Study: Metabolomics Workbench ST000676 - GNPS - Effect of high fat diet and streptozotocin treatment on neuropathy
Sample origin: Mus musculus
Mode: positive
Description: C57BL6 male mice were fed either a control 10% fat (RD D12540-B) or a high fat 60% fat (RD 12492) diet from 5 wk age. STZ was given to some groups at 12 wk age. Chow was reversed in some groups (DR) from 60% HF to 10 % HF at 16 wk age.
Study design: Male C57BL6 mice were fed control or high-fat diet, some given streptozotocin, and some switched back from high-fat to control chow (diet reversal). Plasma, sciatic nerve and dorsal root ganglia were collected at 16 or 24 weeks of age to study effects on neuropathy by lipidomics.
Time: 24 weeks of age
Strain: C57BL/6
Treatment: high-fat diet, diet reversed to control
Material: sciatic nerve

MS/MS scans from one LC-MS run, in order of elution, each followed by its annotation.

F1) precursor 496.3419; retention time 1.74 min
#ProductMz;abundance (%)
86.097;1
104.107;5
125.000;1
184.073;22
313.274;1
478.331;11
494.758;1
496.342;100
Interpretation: Fragments are those of a lysophosphatidylcholine. Mass fits LPC 16:0, C24H50NO7P, as [M+H]+.
Annotated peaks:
  m/z 104.107 C5H14NO+
  m/z 125.000 C2H6O4P+
  m/z 184.073 C5H15NO4P+
  m/z 313.274 C19H37O3+
  m/z 478.331 C24H49NO6P+
  m/z 496.342 C24H51NO7P+ precursor

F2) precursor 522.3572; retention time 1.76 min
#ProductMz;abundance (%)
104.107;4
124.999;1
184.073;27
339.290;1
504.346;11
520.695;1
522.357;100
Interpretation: Lipid: LPC 18:1 (C26H52NO7P, [M+H]+). Double-bond position and branching are not determined.
Annotated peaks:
  m/z 104.107 C5H14NO+
  m/z 124.999 C2H6O4P+
  m/z 184.073 C5H15NO4P+
  m/z 339.290 C21H39O3+
  m/z 504.346 C26H51NO6P+
  m/z 522.357 C26H53NO7P+ precursor

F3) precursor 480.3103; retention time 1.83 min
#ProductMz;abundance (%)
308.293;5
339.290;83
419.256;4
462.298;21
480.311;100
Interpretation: Lipid: LPE 18:1 (C23H46NO7P, [M+H]+). The chain is known only by its carbons and double bonds.
Annotated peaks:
  m/z 308.293 C20H38NO+
  m/z 339.290 C21H39O3+
  m/z 419.256 C21H40O6P+
  m/z 462.298 C23H45NO6P+
  m/z 480.311 C23H47NO7P+ precursor

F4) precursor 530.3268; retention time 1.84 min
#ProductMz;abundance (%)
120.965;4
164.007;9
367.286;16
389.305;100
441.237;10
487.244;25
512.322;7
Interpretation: LPE 22:4, C27H48NO7P, [M+H]+; lysophosphatidylethanolamine by its class-specific fragments.
Annotated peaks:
  m/z 389.305 C25H41O3+
  m/z 441.237 C23H38O6P+

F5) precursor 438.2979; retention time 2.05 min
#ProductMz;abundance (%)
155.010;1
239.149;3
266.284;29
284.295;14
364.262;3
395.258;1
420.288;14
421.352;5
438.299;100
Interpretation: [M+H]+ of C21H44NO6P. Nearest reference: LPE O-16:1; the fit is partial. The chain is known only by its carbons and double bonds.
Annotated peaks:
  m/z 155.010 C3H8O5P+
  m/z 266.284 C18H36N+
  m/z 284.295 C18H38NO+
  m/z 364.262 C18H39NO4P+
  m/z 420.288 C21H43NO5P+
  m/z 438.299 C21H45NO6P+ precursor

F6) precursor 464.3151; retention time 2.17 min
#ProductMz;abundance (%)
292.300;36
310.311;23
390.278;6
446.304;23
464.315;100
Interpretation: [M+H]+ of LPE O-18:2, C23H46NO6P. Estimated probability 0.95.
Annotated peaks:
  m/z 292.300 C20H38N+
  m/z 310.311 C20H40NO+
  m/z 390.278 C20H41NO4P+
  m/z 446.304 C23H45NO5P+
  m/z 464.315 C23H47NO6P+ precursor

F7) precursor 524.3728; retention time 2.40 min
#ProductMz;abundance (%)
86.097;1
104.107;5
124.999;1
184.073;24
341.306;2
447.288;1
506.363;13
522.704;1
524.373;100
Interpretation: Fragments are those of a lysophosphatidylcholine. Mass fits LPC 18:0, C26H54NO7P, as [M+H]+.
Annotated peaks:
  m/z 104.107 C5H14NO+
  m/z 124.999 C2H6O4P+
  m/z 184.073 C5H15NO4P+
  m/z 341.306 C21H41O3+
  m/z 506.363 C26H53NO6P+
  m/z 524.373 C26H55NO7P+ precursor

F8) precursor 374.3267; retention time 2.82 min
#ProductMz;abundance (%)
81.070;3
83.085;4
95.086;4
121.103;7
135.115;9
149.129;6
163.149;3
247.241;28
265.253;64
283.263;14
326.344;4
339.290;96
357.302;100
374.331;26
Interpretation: [M+NH4]+ of MG 18:1, C21H40O4. Estimated probability 0.91.
Annotated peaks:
  m/z 247.241 C18H31+
  m/z 265.253 C18H33O+
  m/z 283.263 C18H35O2+
  m/z 339.290 C21H39O3+
  m/z 357.302 C21H41O4+

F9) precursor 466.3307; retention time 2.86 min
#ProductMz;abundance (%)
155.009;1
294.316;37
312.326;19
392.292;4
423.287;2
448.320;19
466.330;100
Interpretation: C23H49NO6P+; most likely C23H48NO6P as [M+H]+. No structure assigned. Estimated probability 0.98.
Annotated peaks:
  m/z 294.316 C20H40N+
  m/z 312.326 C20H42NO+
  m/z 392.292 C20H43NO4P+
  m/z 423.287 C21H44O6P+
  m/z 448.320 C23H47NO5P+
  m/z 466.330 C23H49NO6P+ precursor

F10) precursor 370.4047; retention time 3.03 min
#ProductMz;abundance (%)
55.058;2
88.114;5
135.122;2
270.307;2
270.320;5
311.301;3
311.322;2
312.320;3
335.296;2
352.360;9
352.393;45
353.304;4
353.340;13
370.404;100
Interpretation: C24H52NO+; most likely C24H51NO as [M+H]+. No structure assigned. Estimated probability 0.95.
Annotated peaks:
  m/z 352.393 C24H50N+
  m/z 370.404 C24H52NO+ precursor

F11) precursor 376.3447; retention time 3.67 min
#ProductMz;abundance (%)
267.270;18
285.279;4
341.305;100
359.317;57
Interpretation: C21H46NO4+; most likely C21H42O4 as [M+NH4]+. No structure assigned. Estimated probability 1.00.
Annotated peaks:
  m/z 267.270 C18H35O+
  m/z 285.279 C18H37O2+
  m/z 341.305 C21H41O3+
  m/z 359.317 C21H43O4+

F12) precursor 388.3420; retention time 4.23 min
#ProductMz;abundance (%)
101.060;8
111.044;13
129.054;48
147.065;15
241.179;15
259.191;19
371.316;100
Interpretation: Ion formula C22H46NO4+; adduct and structure open. Estimated probability 1.00.
Annotated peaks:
  m/z 101.060 C5H9O2+
  m/z 111.044 C6H7O2+
  m/z 129.054 C6H9O3+
  m/z 147.065 C6H11O4+
  m/z 259.191 C14H27O4+
  m/z 371.316 C22H43O4+

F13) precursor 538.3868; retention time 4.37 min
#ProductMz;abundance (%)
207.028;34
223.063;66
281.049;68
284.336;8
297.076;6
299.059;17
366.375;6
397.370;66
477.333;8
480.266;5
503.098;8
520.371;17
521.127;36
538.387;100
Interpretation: Fragments are those of a lysophosphatidylethanolamine. Mass fits LPE 22:0, C27H56NO7P, as [M+H]+.
Annotated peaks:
  m/z 366.375 C24H48NO+
  m/z 397.370 C25H49O3+
  m/z 477.333 C25H50O6P+
  m/z 538.387 C27H57NO7P+ precursor

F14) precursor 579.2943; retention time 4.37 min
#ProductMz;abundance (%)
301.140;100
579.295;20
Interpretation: Ion formula C32H44NaO8+; adduct and structure open. Estimated probability 0.91.
Annotated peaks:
  m/z 301.140 C16H22NaO4+
  m/z 579.295 C32H44NaO8+ precursor

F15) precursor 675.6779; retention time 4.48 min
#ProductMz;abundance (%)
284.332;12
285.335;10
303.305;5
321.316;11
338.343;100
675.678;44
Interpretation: Ion formula C44H87N2O2+; adduct and structure open. Estimated probability 0.98.
Annotated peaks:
  m/z 284.332 C19H42N+
  m/z 303.305 C22H39+
  m/z 321.316 C22H41O+
  m/z 338.343 C22H44NO+
  m/z 675.678 C44H87N2O2+ precursor

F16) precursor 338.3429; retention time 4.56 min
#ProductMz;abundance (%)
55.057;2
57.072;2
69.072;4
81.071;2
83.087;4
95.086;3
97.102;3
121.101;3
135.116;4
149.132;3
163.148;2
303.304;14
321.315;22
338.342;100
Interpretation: Ion formula C22H44NO+; adduct and structure open. Class: Fatty Acyls. Estimated probability 1.00.
Annotated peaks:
  m/z 81.071 C6H9+
  m/z 95.086 C7H11+
  m/z 97.102 C7H13+
  m/z 121.101 C9H13+
  m/z 135.116 C10H15+
  m/z 149.132 C11H17+
  m/z 163.148 C12H19+
  m/z 303.304 C22H39+
  m/z 321.315 C22H41O+
  m/z 338.342 C22H44NO+ precursor

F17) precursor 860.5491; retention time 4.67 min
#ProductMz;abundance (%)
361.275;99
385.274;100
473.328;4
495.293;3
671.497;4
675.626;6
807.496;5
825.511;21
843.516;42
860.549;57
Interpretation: Best ion formula, uncertain: C48H79NO10P+.
Annotated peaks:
  m/z 361.275 C23H37O3+
  m/z 807.496 C48H72O8P+
  m/z 825.511 C48H74O9P+
  m/z 843.516 C48H76O10P+
  m/z 860.549 C48H79NO10P+ precursor

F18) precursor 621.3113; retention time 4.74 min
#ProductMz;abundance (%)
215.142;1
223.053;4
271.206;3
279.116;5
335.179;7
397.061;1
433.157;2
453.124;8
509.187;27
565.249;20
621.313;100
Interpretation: C33H51O7P2+; most likely C33H50O7P2 as [M+H]+. No structure assigned. Estimated probability 0.93.
Annotated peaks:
  m/z 215.142 C15H19O+
  m/z 271.206 C19H27O+
  m/z 397.061 C17H19O7P2+
  m/z 433.157 C19H31O7P2+
  m/z 453.124 C21H27O7P2+
  m/z 509.187 C25H35O7P2+
  m/z 565.249 C29H43O7P2+
  m/z 621.313 C33H51O7P2+ precursor
Ranked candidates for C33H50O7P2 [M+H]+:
  30% CC(C)(C)c1ccc(OP2OCC3(CO2)COP(=O)(Oc2ccc(C(C)(C)C)cc2C(C)(C)C)OC3)c(C(C)(C)C)c1
  4% CC(C)(C)c1ccc(OP2(=O)OCC3(CO2)COP(=O)(c2ccc(C(C)(C)C)cc2C(C)(C)C)OC3)c(C(C)(C)C)c1 (in silico)
  66% other

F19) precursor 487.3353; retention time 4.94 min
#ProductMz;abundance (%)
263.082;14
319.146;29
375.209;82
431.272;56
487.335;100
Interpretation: C30H48O3P+; most likely C30H47O3P as [M+H]+. No structure assigned. Estimated probability 0.98.
Annotated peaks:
  m/z 263.082 C14H16O3P+
  m/z 319.146 C18H24O3P+
  m/z 375.209 C22H32O3P+
  m/z 431.272 C26H40O3P+
  m/z 487.335 C30H48O3P+ precursor
Ranked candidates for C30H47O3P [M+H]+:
  8% CCP(=O)(Oc1ccc(C(C)(C)C)cc1C(C)(C)C)Oc1ccc(C(C)(C)C)cc1C(C)(C)C (in silico)
  6% bis(2,4-ditert-butyl-6-methylphenyl) hydrogen phosphite, Cc1cc(C(C)(C)C)cc(C(C)(C)C)c1OP(O)Oc1c(C)cc(C(C)(C)C)cc1C(C)(C)C
  4% bis(2,4-ditert-butylphenyl) ethyl phosphite, CCOP(Oc1ccc(C(C)(C)C)cc1C(C)(C)C)Oc1ccc(C(C)(C)C)cc1C(C)(C)C
  4% bis(2,6-ditert-butyl-4-methylphenyl) hydrogen phosphite, Cc1cc(C(C)(C)C)c(OP(O)Oc2c(C(C)(C)C)cc(C)cc2C(C)(C)C)c(C(C)(C)C)c1
  78% other

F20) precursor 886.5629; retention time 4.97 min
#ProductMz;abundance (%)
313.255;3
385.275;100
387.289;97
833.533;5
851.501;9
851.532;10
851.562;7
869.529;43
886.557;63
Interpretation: C50H81NO10P+; most likely C50H77O10P as [M+NH4]+. No structure assigned. Estimated probability 0.97.
Annotated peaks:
  m/z 385.275 C25H37O3+
  m/z 387.289 C25H39O3+
  m/z 833.533 C47H78O10P+
  m/z 869.529 C50H78O10P+
  m/z 886.557 C50H81NO10P+ precursor

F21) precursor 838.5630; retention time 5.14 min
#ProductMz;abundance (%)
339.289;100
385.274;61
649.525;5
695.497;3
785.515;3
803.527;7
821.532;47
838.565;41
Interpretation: Best ion formula, uncertain: C46H81NO10P+.
Annotated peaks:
  m/z 339.289 C21H39O3+
  m/z 385.274 C25H37O3+
  m/z 803.527 C46H76O9P+
  m/z 821.532 C46H78O10P+
  m/z 838.565 C46H81NO10P+ precursor

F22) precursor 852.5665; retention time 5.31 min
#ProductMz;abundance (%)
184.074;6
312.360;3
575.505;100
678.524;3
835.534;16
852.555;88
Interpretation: [M+NH4]+ of PI 34:2, C43H79O13P (rule-based lipid annotation). Only the total of carbons and double bonds is known.
Annotated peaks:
  m/z 575.505 C37H67O4+
  m/z 835.534 C43H80O13P+
  m/z 852.555 C43H83NO13P+ precursor

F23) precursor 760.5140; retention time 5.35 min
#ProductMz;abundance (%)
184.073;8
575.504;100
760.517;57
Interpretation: Level 3: PS 34:2 | C40H74NO10P | [M+H]+.
Annotated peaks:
  m/z 575.504 C37H67O4+
  m/z 760.517 C40H75NO10P+ precursor

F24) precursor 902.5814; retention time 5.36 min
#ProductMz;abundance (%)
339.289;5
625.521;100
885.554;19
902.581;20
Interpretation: C47H85NO13P+; most likely C47H81O13P as [M+NH4]+. No structure assigned. Estimated probability 1.00.
Annotated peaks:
  m/z 339.289 C21H39O3+
  m/z 625.521 C41H69O4+
  m/z 885.554 C47H82O13P+
  m/z 902.581 C47H85NO13P+ precursor

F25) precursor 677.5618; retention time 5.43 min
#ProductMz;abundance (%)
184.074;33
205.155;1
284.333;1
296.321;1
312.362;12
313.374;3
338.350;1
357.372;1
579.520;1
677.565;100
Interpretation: SM 32:0;O2, C37H77N2O6P, [M+H]+; sphingomyelin by its class-specific fragments.
Annotated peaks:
  m/z 184.074 C5H15NO4P+
  m/z 205.155 C9H21N2O3+
  m/z 312.362 C21H46N+
  m/z 677.565 C37H78N2O6P+ precursor

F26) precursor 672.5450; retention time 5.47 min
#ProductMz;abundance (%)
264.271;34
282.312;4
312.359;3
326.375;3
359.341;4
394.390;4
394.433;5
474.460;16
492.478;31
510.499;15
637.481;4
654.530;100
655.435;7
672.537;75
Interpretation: [M+H]+ of HexCer 18:1;O2/14:0, C38H73NO8 (rule-based lipid annotation). Double-bond positions are not determined.
Annotated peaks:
  m/z 492.478 C32H62NO2+
  m/z 654.530 C38H72NO7+
  m/z 672.537 C38H74NO8+ precursor

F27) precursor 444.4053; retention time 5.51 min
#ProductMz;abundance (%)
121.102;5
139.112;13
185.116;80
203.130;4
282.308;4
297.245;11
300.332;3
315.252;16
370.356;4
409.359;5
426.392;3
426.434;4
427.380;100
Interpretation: Ion formula C26H54NO4+; adduct and structure open. Estimated probability 1.00.
Annotated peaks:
  m/z 121.102 C9H13+
  m/z 139.112 C9H15O+
  m/z 185.116 C10H17O3+
  m/z 315.252 C18H35O4+
  m/z 427.380 C26H51O4+

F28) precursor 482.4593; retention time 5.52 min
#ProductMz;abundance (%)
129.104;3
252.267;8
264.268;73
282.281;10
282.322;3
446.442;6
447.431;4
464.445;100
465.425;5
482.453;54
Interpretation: Level 3: Cer 18:1;O2/12:0 | C30H59NO3 | [M+H]+. Double-bond positions are not determined.
Annotated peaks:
  m/z 252.267 C17H34N+
  m/z 264.268 C18H34N+
  m/z 464.445 C30H58NO2+
  m/z 482.453 C30H60NO3+ precursor

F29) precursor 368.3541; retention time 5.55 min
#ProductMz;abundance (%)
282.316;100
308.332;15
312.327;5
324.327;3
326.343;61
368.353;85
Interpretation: Ion formula C23H46NO2+; adduct and structure open. Estimated probability 0.98.
Annotated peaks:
  m/z 282.316 C19H40N+
  m/z 308.332 C21H42N+
  m/z 312.327 C20H42NO+
  m/z 326.343 C21H44NO+
  m/z 368.353 C23H46NO2+ precursor

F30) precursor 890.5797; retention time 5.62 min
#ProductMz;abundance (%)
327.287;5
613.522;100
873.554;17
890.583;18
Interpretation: Ion formula C46H85NO13P+; adduct and structure open. Estimated probability 0.99.
Annotated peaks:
  m/z 327.287 C20H39O3+
  m/z 873.554 C46H82O13P+
  m/z 890.583 C46H85NO13P+ precursor
